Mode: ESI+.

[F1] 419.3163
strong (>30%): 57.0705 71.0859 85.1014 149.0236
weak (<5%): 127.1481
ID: Best formula C26H42O4 as [M+H]+; not identified further. Retention time: 700 s.
Peaks: 149.0236 = C8H5O3+; 85.1014 = C6H13+; 71.0859 = C5H11+; 57.0705 = C4H9+

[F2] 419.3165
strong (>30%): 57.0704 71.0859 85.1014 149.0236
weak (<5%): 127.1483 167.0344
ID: Formula only (level 4): C26H42O4, [M+H]+. Retention time: 676 s.
Peaks: 149.0236 = C8H5O3+; 85.1014 = C6H13+; 71.0859 = C5H11+; 57.0704 = C4H9+

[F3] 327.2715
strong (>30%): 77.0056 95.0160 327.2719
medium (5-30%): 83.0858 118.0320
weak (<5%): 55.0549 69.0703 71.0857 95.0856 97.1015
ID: Unassigned. Retention time: 692 s.

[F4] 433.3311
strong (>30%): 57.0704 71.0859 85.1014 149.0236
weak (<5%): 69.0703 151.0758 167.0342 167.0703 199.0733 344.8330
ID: Ion formula C27H45O4+; adduct and structure open. Likely class: Benzene and substituted derivatives. Confidence 1.00. Retention time: 717 s.
Peaks: 149.0236 = C8H5O3+; 85.1014 = C6H13+; 71.0859 = C5H11+; 57.0704 = C4H9+

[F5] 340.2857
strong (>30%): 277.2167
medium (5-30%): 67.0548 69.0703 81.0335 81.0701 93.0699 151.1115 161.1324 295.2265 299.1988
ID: Ion formula C20H38NO3+; adduct and structure open. Confidence 1.00. Retention time: 676 s.
Peaks: 295.2265 = C18H31O3+ loss of C2H7N; 277.2167 = C18H29O2+ loss of C2H9NO; 161.1324 = C12H17+; 151.1115 = C10H15O+; 93.0699 = C7H9+; 81.0701 = C6H9+; 81.0335 = C5H5O+; 69.0703 = C5H9+; 67.0548 = C5H7+
Candidates for C20H34O3 [M+NH4]+, with the chance of each: 11-(5-pentylfuran-2-yl)undecanoic acid, CCCCCc1ccc(CCCCCCCCCCC(=O)O)o1: 38%; CCCc1oc(CCCCCCCCCCC(=O)O)c(C)c1C: 5%; ethyl 9-(5-pentylfuran-2-yl)nonanoate, CCCCCc1ccc(CCCCCCCCC(=O)OCC)o1: 4%; not listed: 53%

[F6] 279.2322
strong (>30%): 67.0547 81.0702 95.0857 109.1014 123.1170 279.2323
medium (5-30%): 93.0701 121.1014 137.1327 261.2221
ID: Ion formula C18H31O2+; adduct and structure open. Likely class: Fatty Acyls. Confidence 1.00. Retention time: 700 s.
Peaks: 279.2323 = C18H31O2+ (precursor); 261.2221 = C18H29O+ loss of H2O; 137.1327 = C10H17+; 123.1170 = C9H15+; 121.1014 = C9H13+; 109.1014 = C8H13+; 95.0857 = C7H11+; 93.0701 = C7H9+; 81.0702 = C6H9+; 67.0547 = C5H7+

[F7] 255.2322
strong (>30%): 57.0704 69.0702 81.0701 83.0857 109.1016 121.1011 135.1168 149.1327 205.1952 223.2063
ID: Ion C16H31O2+, likely [M+H]+ of C16H30O2; structure open. Likely class: Fatty Acyls. Confidence 0.70. Retention time: 692 s.
Peaks: 223.2063 = C15H27O+ loss of CH4O; 205.1952 = C15H25+ loss of CH6O2; 135.1168 = C10H15+; 121.1011 = C9H13+; 109.1016 = C8H13+; 83.0857 = C6H11+; 81.0701 = C6H9+; 69.0702 = C5H9+; 57.0704 = C4H9+
Candidates for C16H32O3 [M+H-H2O]+, with the chance of each: methyl 10-hydroxypentadecanoate, CCCCCC(O)CCCCCCCCC(=O)OC: 6%; methyl 8-hydroxypentadecanoate, CCCCCCCC(O)CCCCCCC(=O)OC: 5%; methyl 7-hydroxypentadecanoate, CCCCCCCCC(O)CCCCCC(=O)OC: 5%; methyl 9-hydroxypentadecanoate, CCCCCCC(O)CCCCCCCC(=O)OC: 5%; not listed: 79%

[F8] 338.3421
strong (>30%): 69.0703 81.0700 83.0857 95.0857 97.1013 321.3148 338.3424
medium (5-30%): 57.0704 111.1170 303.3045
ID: Ion formula C22H44NO+; adduct and structure open. Likely class: Fatty Acyls. Confidence 1.00. Retention time: 731 s.
Peaks: 338.3424 = C22H44NO+ (precursor); 321.3148 = C22H41O+ loss of NH3; 303.3045 = C22H39+ loss of H2O + NH3; 111.1170 = C8H15+; 97.1013 = C7H13+; 95.0857 = C7H11+; 83.0857 = C6H11+; 81.0700 = C6H9+; 69.0703 = C5H9+; 57.0704 = C4H9+

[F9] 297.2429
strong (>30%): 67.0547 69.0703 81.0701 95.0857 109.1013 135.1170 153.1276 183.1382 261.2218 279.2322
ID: Ion formula C18H33O3+; adduct and structure open. Confidence 1.00. Retention time: 683 s.
Peaks: 279.2322 = C18H31O2+ loss of H2O; 261.2218 = C18H29O+ loss of 2 H2O; 183.1382 = C11H19O2+; 153.1276 = C10H17O+; 135.1170 = C10H15+; 109.1013 = C8H13+; 95.0857 = C7H11+; 81.0701 = C6H9+; 69.0703 = C5H9+; 67.0547 = C5H7+

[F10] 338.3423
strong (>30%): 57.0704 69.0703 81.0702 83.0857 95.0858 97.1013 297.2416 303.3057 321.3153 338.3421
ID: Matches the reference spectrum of FA 22:1 amide: C22H43NO, ion [M+H]+. Compound class: fatty acid amide. Retention time: 691 s.
Peaks: 338.3421 = C22H44NO+ (precursor); 321.3153 = C22H41O+ loss of NH3; 303.3057 = C22H39+ loss of H2O + NH3; 97.1013 = C7H13+; 95.0858 = C7H11+; 83.0857 = C6H11+; 81.0702 = C6H9+; 69.0703 = C5H9+; 57.0704 = C4H9+

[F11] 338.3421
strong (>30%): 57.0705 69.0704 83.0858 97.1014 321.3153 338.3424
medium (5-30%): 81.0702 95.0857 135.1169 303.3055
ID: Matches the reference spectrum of FA 22:1 amide: C22H43NO, ion [M+H]+. Class: fatty acid amide. Retention time: 737 s.
Peaks: 338.3424 = C22H44NO+ (precursor); 321.3153 = C22H41O+ loss of NH3; 303.3055 = C22H39+ loss of H2O + NH3; 135.1169 = C10H15+; 97.1014 = C7H13+; 95.0857 = C7H11+; 83.0858 = C6H11+; 81.0702 = C6H9+; 69.0704 = C5H9+; 57.0705 = C4H9+

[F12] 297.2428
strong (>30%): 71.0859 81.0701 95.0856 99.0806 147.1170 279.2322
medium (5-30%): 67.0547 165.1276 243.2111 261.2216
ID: Ion formula C18H33O3+; adduct and structure open. Confidence 1.00. Retention time: 677 s.
Peaks: 279.2322 = C18H31O2+ loss of H2O; 261.2216 = C18H29O+ loss of 2 H2O; 243.2111 = C18H27+ loss of 3 H2O; 165.1276 = C11H17O+; 147.1170 = C11H15+; 99.0806 = C6H11O+; 95.0856 = C7H11+; 81.0701 = C6H9+; 71.0859 = C5H11+; 67.0547 = C5H7+

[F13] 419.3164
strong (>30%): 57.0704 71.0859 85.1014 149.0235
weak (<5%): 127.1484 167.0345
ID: Formula only (level 4): C26H42O4, [M+H]+. Retention time: 720 s.
Peaks: 149.0235 = C8H5O3+; 85.1014 = C6H13+; 71.0859 = C5H11+; 57.0704 = C4H9+

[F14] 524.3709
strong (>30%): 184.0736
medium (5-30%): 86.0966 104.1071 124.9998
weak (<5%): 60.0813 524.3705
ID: [M+H]+ of LPC 18:0, C26H54NO7P (rule-based lipid annotation). Retention time: 679 s.
Peaks: 524.3705 = C26H55NO7P+ (precursor); 184.0736 = C5H15NO4P+; 124.9998 = C2H6O4P+; 104.1071 = C5H14NO+; 86.0966 = C5H12N+

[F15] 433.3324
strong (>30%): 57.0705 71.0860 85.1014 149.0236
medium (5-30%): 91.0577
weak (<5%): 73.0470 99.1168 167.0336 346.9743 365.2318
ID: Ion formula C27H45O4+; adduct and structure open. Likely class: Benzene and substituted derivatives. Confidence 1.00. Retention time: 691 s.
Peaks: 149.0236 = C8H5O3+; 85.1014 = C6H13+; 71.0860 = C5H11+; 57.0705 = C4H9+

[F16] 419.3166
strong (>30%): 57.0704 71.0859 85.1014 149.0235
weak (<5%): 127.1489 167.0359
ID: Best formula C26H42O4 as [M+H]+; not identified further. Retention time: 726 s.
Peaks: 149.0235 = C8H5O3+; 85.1014 = C6H13+; 71.0859 = C5H11+; 57.0704 = C4H9+

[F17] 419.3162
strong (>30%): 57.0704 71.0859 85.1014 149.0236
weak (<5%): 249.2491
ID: C26H43O4+ fits the precursor and fragments; [M+H]+ of C26H42O4. Structure not assigned. Retention time: 742 s.
Peaks: 149.0236 = C8H5O3+; 85.1014 = C6H13+; 71.0859 = C5H11+; 57.0704 = C4H9+

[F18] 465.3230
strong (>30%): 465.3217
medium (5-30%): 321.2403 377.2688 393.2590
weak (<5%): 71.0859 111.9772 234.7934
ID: Unknown. Retention time: 708 s.

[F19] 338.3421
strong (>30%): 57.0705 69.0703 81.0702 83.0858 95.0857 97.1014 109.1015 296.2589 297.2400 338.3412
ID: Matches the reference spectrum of FA 22:1 amide: C22H43NO, ion [M+H]+. Double-bond position and branching are not determined. Class: fatty acid amide. Retention time: 680 s.
Peaks: 338.3412 = C22H44NO+ (precursor); 109.1015 = C8H13+; 97.1014 = C7H13+; 95.0857 = C7H11+; 83.0858 = C6H11+; 81.0702 = C6H9+; 69.0703 = C5H9+; 57.0705 = C4H9+

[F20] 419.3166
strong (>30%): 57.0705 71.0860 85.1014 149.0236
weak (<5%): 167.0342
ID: Formula only (level 4): C26H42O4, [M+H]+. Retention time: 705 s.
Peaks: 149.0236 = C8H5O3+; 85.1014 = C6H13+; 71.0860 = C5H11+; 57.0705 = C4H9+

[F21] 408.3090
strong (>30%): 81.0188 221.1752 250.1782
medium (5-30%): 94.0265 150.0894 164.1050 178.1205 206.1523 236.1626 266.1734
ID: No annotation. Retention time: 723 s.

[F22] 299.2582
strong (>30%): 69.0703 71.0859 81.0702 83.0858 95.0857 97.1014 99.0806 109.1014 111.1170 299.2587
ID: Ion formula C18H35O3+; adduct and structure open. Confidence 1.00. Retention time: 688 s.
Peaks: 299.2587 = C18H35O3+ (precursor); 111.1170 = C8H15+; 109.1014 = C8H13+; 99.0806 = C6H11O+; 97.1014 = C7H13+; 95.0857 = C7H11+; 83.0858 = C6H11+; 81.0702 = C6H9+; 71.0859 = C5H11+; 69.0703 = C5H9+

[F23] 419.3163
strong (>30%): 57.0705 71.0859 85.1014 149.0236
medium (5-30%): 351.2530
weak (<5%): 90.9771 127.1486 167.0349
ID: Formula only (level 4): C26H42O4, [M+H]+. Retention time: 694 s.
Peaks: 351.2530 = C21H35O4+ loss of C5H8; 149.0236 = C8H5O3+; 85.1014 = C6H13+; 71.0859 = C5H11+; 57.0705 = C4H9+

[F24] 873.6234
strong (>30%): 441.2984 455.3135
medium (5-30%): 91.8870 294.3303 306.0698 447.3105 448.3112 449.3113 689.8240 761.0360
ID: Not annotated. Retention time: 730 s.

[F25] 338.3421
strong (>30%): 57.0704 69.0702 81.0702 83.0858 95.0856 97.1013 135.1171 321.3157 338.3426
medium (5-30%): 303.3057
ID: Lipid FA 22:1 amide (C22H43NO, [M+H]+), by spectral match. (fatty acid amide). Retention time: 685 s.
Peaks: 338.3426 = C22H44NO+ (precursor); 321.3157 = C22H41O+ loss of NH3; 303.3057 = C22H39+ loss of H2O + NH3; 135.1171 = C10H15+; 97.1013 = C7H13+; 95.0856 = C7H11+; 83.0858 = C6H11+; 81.0702 = C6H9+; 69.0702 = C5H9+; 57.0704 = C4H9+

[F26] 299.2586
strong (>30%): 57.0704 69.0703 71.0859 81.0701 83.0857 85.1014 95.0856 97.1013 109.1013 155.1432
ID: Ion C18H35O3+, likely [M+H]+ of C18H34O3; structure open. Likely class: Fatty Acyls. Confidence 0.84. Retention time: 694 s.
Peaks: 155.1432 = C10H19O+; 109.1013 = C8H13+; 97.1013 = C7H13+; 95.0856 = C7H11+; 85.1014 = C6H13+; 83.0857 = C6H11+; 81.0701 = C6H9+; 71.0859 = C5H11+; 69.0703 = C5H9+; 57.0704 = C4H9+
Candidates for C18H34O3 [M+H]+, with the chance of each: 9-Oxooctadecanoic acid, CCCCCCCCCC(=O)CCCCCCCC(=O)O: 46%; 10-Oxooctadecanoic acid, CCCCCCCCC(=O)CCCCCCCCC(=O)O: 5%; FA 18:1+1O, CCCCCCCCC1OC1CCCCCCCC(=O)O: 4%; not listed: 45%

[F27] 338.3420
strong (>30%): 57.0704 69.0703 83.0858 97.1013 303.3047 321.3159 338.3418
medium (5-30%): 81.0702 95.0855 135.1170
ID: FA 22:1 amide, C22H43NO, [M+H]+ (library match). Class: fatty acid amide. Retention time: 726 s.
Peaks: 338.3418 = C22H44NO+ (precursor); 321.3159 = C22H41O+ loss of NH3; 303.3047 = C22H39+ loss of H2O + NH3; 135.1170 = C10H15+; 97.1013 = C7H13+; 95.0855 = C7H11+; 83.0858 = C6H11+; 81.0702 = C6H9+; 69.0703 = C5H9+; 57.0704 = C4H9+

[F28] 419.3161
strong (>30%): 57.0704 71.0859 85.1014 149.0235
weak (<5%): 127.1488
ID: C26H43O4+ fits the precursor and fragments; [M+H]+ of C26H42O4. Structure not assigned. Retention time: 731 s.
Peaks: 149.0235 = C8H5O3+; 85.1014 = C6H13+; 71.0859 = C5H11+; 57.0704 = C4H9+

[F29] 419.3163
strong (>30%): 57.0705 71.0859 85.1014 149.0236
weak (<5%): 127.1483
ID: Formula C26H42O4 ([M+H]+), rings plus double bonds: 6. No structure assigned. Retention time: 715 s.
Peaks: 149.0236 = C8H5O3+; 85.1014 = C6H13+; 71.0859 = C5H11+; 57.0705 = C4H9+

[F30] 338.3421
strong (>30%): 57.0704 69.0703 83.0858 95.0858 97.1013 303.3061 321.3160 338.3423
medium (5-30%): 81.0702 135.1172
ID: FA 22:1 amide, C22H43NO, [M+H]+ (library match). (fatty acid amide). Retention time: 716 s.
Peaks: 338.3423 = C22H44NO+ (precursor); 321.3160 = C22H41O+ loss of NH3; 303.3061 = C22H39+ loss of H2O + NH3; 135.1172 = C10H15+; 97.1013 = C7H13+; 95.0858 = C7H11+; 83.0858 = C6H11+; 81.0702 = C6H9+; 69.0703 = C5H9+; 57.0704 = C4H9+

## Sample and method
Mass spectrometer: Q Exactive
Study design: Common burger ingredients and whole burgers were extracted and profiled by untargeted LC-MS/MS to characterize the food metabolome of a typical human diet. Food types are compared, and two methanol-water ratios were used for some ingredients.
Material: Burger
Method: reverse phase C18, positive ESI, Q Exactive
Extract: methanol-water 1:1
Data set: Burger ingredients common human diet
Tags: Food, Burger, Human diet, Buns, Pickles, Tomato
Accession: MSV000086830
